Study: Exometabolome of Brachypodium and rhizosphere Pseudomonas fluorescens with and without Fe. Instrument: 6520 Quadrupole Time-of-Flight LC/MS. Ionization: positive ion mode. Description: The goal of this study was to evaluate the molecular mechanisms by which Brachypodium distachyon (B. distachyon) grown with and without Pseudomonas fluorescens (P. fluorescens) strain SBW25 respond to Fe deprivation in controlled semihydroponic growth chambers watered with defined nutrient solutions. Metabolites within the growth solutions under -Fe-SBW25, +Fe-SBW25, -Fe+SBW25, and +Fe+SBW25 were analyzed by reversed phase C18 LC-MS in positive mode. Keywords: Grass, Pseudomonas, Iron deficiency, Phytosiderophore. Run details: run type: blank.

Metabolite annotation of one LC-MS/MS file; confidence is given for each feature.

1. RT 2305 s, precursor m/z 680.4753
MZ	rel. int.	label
663.447	100	C42H64O4P+ (NH3 lost)
607.387	66	C38H56O4P+ (C4H11N lost)
664.452	56	C42H65O4P+•
608.393	15
665.458	11
551.323	10	C34H48O4P+
552.327	7
609.394	7
495.258	5	C30H40O4P+
Annotation?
Composition C42H67NO4P+; not identified further. This ion alone may not settle the call. Estimated probability 0.91.

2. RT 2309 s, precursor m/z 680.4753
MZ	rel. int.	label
663.447	100	C42H64O4P+ (NH3 lost)
664.451	62
607.387	57	C38H56O4P+ (C4H11N lost)
608.392	17
551.322	10	C34H48O4P+
665.456	7
609.396	5
141.092	4
607.454	4
Annotation?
Composition C42H67NO4P+; not identified further. This ion alone may not settle the call. Estimated probability 0.93.

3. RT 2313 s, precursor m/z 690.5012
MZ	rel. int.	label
71.086	100	C5H11+
69.070	72	C5H9+
57.069	69	C4H9+
95.083	58
549.485	57	C35H65O4+
109.100	55	C8H13+
85.100	42	C6H13+
123.116	34	C9H15+
122.104	33
311.253	32	C19H35O3+
81.068	28	C6H9+
83.084	24	C6H11+
219.208	22	C16H27+
79.054	22	C6H7+
239.234	22	C16H31O+
550.484	21
495.262	14
137.125	14
Best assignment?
PE 32:1, C37H72NO8P, [M+H]+; phosphatidylethanolamine by its class-specific fragments. Sum composition; the individual chains are not resolved.

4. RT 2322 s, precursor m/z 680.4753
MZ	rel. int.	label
663.447	100	C42H64O4P+ (NH3 lost)
664.452	51	C42H65O4P+•
607.387	49	C38H56O4P+ (C4H11N lost)
608.389	21
665.452	18
551.327	12	C34H48O4P+
495.260	7	C30H40O4P+
609.393	5
Which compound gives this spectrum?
Composition C42H67NO4P+; not identified further. This ion alone may not settle the call. Estimated probability 0.93.

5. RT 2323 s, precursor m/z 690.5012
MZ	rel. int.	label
81.069	100	C6H9+
71.084	69	C5H11+
95.084	68	C7H11+
550.486	64
97.098	60
69.070	60	C5H9+
57.069	59	C4H9+
549.486	51	C35H65O4+
109.100	48	C8H13+
83.086	45	C6H11+
85.099	42
121.099	32	C9H13+
55.053	30	C4H7+
123.078	30
282.278	29	C18H36NO+
153.125	27	C10H17O+
551.492	27
239.232	26
Which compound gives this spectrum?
Lipid: PE 32:1 (C37H72NO8P, [M+H]+).

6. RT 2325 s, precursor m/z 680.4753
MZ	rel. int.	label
663.449	100	C42H64O4P+ (NH3 lost)
607.387	53	C38H56O4P+ (C4H11N lost)
664.453	42
665.455	22	C41H64NO4P+•
551.323	13	C34H48O4P+
608.387	12
495.260	6	C30H40O4P+
609.392	5
Which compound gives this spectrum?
Composition C42H67NO4P+; not identified further. This ion alone may not settle the call. Estimated probability 0.90.

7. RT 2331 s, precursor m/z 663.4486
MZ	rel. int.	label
607.385	100	C38H56O4P+ (C4H8 lost)
663.446	83	precursor
551.323	60	C34H48O4P+
608.390	40
495.260	32	C30H40O4P+
552.327	23
609.390	9
629.537	8
151.145	7
609.451	5
553.327	5
630.529	5
496.270	5
630.571	4
Which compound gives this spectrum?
Composition C42H64O4P+; not identified further. Estimated probability 0.99.

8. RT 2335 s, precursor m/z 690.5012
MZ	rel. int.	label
57.070	100	C4H9+
71.085	89	C5H11+
83.085	63	C6H11+
109.100	60	C8H13+
85.100	57	C6H13+
67.055	55	C5H7+
97.100	53	C7H13+
549.484	52	C35H65O4+
69.068	48
95.085	48	C7H11+
107.084	42	C8H11+
81.070	40	C6H9+
135.115	40
123.115	34	C9H15+
239.234	30	C16H31O+
219.206	30
121.099	29	C9H13+
550.485	28
What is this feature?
Lipid: PE 32:1 (C37H72NO8P, [M+H]+).

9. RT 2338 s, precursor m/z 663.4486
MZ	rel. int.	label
607.386	100	C38H56O4P+ (C4H8 lost)
663.448	75	precursor
551.324	53	C34H48O4P+
608.392	41	C38H57O4P+•
495.260	31	C30H40O4P+
552.332	14	C34H49O4P+•
496.263	12
141.090	7
553.331	4
Best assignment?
Composition C42H64O4P+; not identified further. Estimated probability 0.99.

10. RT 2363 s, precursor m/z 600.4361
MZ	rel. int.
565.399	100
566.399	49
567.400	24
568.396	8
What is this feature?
Unknown.

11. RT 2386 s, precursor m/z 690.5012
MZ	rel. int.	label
549.482	100	C35H65O4+
95.084	93	C7H11+
550.485	61
83.084	56	C6H11+
81.070	54	C6H9+
69.069	49	C5H9+
97.099	49
85.100	35	C6H13+
109.100	33	C8H13+
71.083	32
67.054	30	C5H7+
57.070	30	C4H9+
125.093	27
111.115	25	C8H15+
135.114	23
237.219	21	C16H29O+
311.254	17	C19H35O3+
123.114	14
What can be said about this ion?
PE 32:1, C37H72NO8P, [M+H]+; phosphatidylethanolamine by its class-specific fragments.

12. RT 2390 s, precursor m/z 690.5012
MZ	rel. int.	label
549.485	100	C35H65O4+
83.085	63	C6H11+
109.100	57	C8H13+
81.069	52	C6H9+
57.069	48	C4H9+
123.117	39
71.084	35	C5H11+
97.099	32
85.099	29	C6H13+
69.068	28	C5H9+
551.491	26
121.102	21
550.487	21
95.086	20	C7H11+
313.271	19	C19H37O3+
311.256	19	C19H35O3+
137.132	19	C10H17+
108.088	18
What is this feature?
Lipid: PE 32:1 (C37H72NO8P, [M+H]+).

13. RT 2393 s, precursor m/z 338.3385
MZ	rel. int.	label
57.069	100	C4H9+
71.085	36	C5H11+
107.084	36	C8H11+
83.086	36
111.079	33	C7H11O+
97.100	26	C7H13+
55.054	25	C4H7+
85.099	25	C6H13+
121.102	24
81.071	24
128.107	24	C7H14NO+
55.019	24
69.068	24	C5H9+
99.043	13
303.304	12	C22H39+ (H2O + NH3 lost)
264.230	12
95.085	12	C7H11+
71.048	12	C4H7O+
Annotation?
[M+H]+ of FA 22:1 amide, C22H43NO. Estimated probability 0.93.

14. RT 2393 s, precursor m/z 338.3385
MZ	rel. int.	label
55.054	100	C4H7+
69.069	45	C5H9+
83.083	39
95.084	24	C7H11+
67.052	19
71.085	11	C5H11+
81.070	10
79.052	10
58.064	10	C3H8N+
111.116	10	C8H15+
163.112	10
72.078	10
107.085	10	C8H11+
55.017	10	C3H3O+
57.070	10	C4H9+
71.050	10
88.073	9
100.073	9
Annotation?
Composition C22H44NO+; not identified further. Estimated probability 0.97.

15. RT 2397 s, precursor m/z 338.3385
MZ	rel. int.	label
55.054	100	C4H7+
57.069	85	C4H9+
69.070	63	C5H9+
71.084	63	C5H11+
95.085	33	C7H11+
57.033	32	C3H5O+
97.099	32	C7H13+
55.017	29	C3H3O+
123.081	22
85.064	16	C5H9O+
114.086	16
83.084	16	C6H11+
109.101	16	C8H13+
111.082	16
137.096	16
53.038	16	C4H5+
72.079	15
123.113	15
What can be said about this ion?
Composition C22H44NO+; not identified further. Estimated probability 1.00.
